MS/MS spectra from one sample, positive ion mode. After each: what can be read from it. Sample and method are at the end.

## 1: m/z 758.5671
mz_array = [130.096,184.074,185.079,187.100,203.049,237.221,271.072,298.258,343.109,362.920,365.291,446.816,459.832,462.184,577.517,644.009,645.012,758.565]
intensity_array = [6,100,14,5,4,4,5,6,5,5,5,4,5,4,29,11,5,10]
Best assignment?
Lipid PC 34:2 (C42H80NO8P, [M+H]+); chains and positions are not fixed. Retention 7.3 min.
Annotated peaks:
  758.565: C42H81NO8P+ (precursor)
  271.072: C12H16O5P+
  237.221: C16H29O+
  184.074: C5H15NO4P+

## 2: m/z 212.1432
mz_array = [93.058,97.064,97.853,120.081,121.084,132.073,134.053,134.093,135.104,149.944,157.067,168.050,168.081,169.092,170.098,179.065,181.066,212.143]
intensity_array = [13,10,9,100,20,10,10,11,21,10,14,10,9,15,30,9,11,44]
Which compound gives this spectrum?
C15H18N+; most likely C15H17N as [M+H]+. No structure assigned. Retention 7.7 min.
Annotated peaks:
  212.143: C15H18N+ (precursor)
  170.098: C12H12N+
  168.081: C12H10N+
  120.081: C8H10N+

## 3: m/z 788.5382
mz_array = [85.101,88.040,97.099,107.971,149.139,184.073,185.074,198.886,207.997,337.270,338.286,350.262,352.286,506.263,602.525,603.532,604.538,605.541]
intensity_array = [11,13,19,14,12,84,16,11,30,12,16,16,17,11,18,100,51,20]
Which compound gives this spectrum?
Level 3: PS 36:2 | C42H78NO10P | [M+H]+. Retention 7.6 min.
Annotated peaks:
  602.525: C35H73NO4P+
  352.286: C21H38NO3+
  337.270: C21H37O3+
  88.040: C3H6NO2+
  85.101: C6H13+

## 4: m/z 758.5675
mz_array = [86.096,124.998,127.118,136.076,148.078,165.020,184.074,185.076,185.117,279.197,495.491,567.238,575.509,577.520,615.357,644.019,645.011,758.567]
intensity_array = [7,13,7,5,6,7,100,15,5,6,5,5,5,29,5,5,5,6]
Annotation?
Fragments are those of a phosphatidylcholine. Mass fits PC 34:2, C42H80NO8P, as [M+H]+. Retention 7.4 min.
Annotated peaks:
  758.567: C42H81NO8P+ (precursor)
  577.520: C37H69O4+
  575.509: C37H67O4+
  495.491: C36H63+
  279.197: C17H27O3+
  185.117: C10H17O3+
  184.074: C5H15NO4P+
  165.020: C8H5O4+
  136.076: C8H10NO+
  86.096: C5H12N+

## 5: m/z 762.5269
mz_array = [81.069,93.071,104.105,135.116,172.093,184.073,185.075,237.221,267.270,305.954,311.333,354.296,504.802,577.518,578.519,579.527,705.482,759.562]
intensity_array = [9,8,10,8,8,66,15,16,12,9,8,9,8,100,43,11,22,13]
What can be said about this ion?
phosphatidylserine; PS 34:1; C40H76NO10P; [M+H]+. Retention 7.6 min.
Annotated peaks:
  311.333: C21H43O+
  267.270: C18H35O+
  237.221: C16H29O+
  135.116: C10H15+
  93.071: C7H9+
  81.069: C6H9+

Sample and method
Mass spectrometer: maXis
Sample: run type: blank; method: C18 reversed phase, positive mode, LC-MS/MS, maXis Impact
Data set: Swab background analysis of catchall buccal swabs
Keywords: Swab background
MassIVE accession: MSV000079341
